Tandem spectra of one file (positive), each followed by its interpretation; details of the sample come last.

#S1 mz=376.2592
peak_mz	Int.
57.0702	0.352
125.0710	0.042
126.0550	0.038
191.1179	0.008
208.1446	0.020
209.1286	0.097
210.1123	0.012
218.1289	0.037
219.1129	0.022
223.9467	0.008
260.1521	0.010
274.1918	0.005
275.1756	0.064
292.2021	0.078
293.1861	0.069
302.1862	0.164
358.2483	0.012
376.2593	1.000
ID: Ion formula C21H34N3O3+; adduct and structure open. Class: Benzene and substituted derivatives. tR 2.8 min.
Peak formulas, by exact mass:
m/z 57.0702 C4H9+
m/z 125.0710 C6H9N2O+
m/z 126.0550 C6H8NO2+
m/z 208.1446 C11H18N3O+
m/z 209.1286 C11H17N2O2+
m/z 218.1289 C12H16N3O+
m/z 219.1129 C12H15N2O2+
m/z 275.1756 C16H23N2O2+
m/z 292.2021 C16H26N3O2+
m/z 293.1861 C16H25N2O3+
m/z 302.1862 C17H24N3O2+
m/z 376.2593 C21H34N3O3+ (precursor)

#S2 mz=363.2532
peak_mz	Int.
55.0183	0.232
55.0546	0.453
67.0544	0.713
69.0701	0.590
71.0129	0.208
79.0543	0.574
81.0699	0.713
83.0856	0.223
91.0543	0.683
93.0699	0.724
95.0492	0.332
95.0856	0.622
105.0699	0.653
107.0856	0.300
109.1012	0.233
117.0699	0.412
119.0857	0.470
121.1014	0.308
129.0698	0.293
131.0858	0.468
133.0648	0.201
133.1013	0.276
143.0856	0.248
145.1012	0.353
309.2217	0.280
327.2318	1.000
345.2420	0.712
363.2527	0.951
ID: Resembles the [M+H-H2O]+ spectrum of Prostaglandin E2 (CCCCCC(O)C=CC1C(O)CC(=O)C1CC=CCCCC(=O)O, m/z 335.2217); the precursor differs by +C2H4. That gives C22H35O4+. The link is tentative. tR 2.8 min.
Peak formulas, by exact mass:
m/z 55.0183 C3H3O+
m/z 55.0546 C4H7+
m/z 67.0544 C5H7+
m/z 69.0701 C5H9+
m/z 71.0129 C3H3O2+
m/z 79.0543 C6H7+
m/z 81.0699 C6H9+
m/z 83.0856 C6H11+
m/z 91.0543 C7H7+
m/z 93.0699 C7H9+
m/z 95.0492 C6H7O+
m/z 95.0856 C7H11+
m/z 105.0699 C8H9+
m/z 107.0856 C8H11+
m/z 109.1012 C8H13+
m/z 117.0699 C9H9+
m/z 119.0857 C9H11+
m/z 121.1014 C9H13+
m/z 129.0698 C10H9+
m/z 131.0858 C10H11+
m/z 133.0648 C9H9O+
m/z 133.1013 C10H13+
m/z 143.0856 C11H11+
m/z 145.1012 C11H13+
m/z 309.2217 C22H29O+
m/z 327.2318 C22H31O2+
m/z 345.2420 C22H33O3+
m/z 363.2527 C22H35O4+ (precursor)

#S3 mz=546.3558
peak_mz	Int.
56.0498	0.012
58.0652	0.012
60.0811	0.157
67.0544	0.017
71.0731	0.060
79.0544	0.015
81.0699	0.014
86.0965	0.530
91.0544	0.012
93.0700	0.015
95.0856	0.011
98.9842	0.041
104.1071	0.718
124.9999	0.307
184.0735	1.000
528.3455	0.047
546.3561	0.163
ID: Ion formula C26H54NNaO7P+; adduct and structure open. Class: Glycerophospholipids. Another ion of the same compound would help confirm this. tR 3.0 min.
Peak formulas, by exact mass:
m/z 60.0811 C3H10N+
m/z 86.0965 C5H12N+
m/z 104.1071 C5H14NO+
m/z 546.3561 C26H54NNaO7P+ (precursor)

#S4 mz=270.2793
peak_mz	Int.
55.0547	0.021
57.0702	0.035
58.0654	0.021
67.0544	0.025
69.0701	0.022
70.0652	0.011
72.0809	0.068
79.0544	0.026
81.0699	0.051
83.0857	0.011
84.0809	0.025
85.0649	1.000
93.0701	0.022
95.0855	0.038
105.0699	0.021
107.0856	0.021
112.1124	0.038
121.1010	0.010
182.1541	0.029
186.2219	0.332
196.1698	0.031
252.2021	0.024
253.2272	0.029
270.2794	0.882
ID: Ion formula C17H36NO+; adduct and structure open. tR 2.7 min.
Candidates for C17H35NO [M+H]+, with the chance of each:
15% CCCCCCCCCCCCNCCCC(C)=O (in silico)
85% not listed
Peak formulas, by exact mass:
m/z 72.0809 C4H10N+
m/z 81.0699 C6H9+
m/z 85.0649 C5H9O+
m/z 186.2219 C12H28N+
m/z 270.2794 C17H36NO+ (precursor)

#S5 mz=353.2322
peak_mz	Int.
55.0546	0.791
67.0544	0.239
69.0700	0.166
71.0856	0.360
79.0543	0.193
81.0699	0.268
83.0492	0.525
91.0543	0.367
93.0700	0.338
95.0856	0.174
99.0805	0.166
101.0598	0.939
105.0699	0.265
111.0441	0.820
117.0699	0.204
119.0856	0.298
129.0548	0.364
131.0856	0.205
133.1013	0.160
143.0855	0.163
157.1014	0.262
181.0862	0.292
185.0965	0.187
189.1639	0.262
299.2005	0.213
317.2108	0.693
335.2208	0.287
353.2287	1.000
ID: Unassigned. tR 2.7 min.

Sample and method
Organism or sample type: Mus musculus
Mass spectrometer: Q Exactive
Study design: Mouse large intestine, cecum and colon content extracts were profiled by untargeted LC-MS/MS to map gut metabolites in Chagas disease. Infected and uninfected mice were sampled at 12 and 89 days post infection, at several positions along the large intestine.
Sample: material: large intestine tissue; treatment: Trypanosoma cruzi infection; health: Chagas disease; setting: 5 cm from anus; time: 12 days post infection; method: reverse phase C8, positive ESI, Q Exactive Plus, ddMS2
Project: Mice GIMap Large-Intestine Positive
Repository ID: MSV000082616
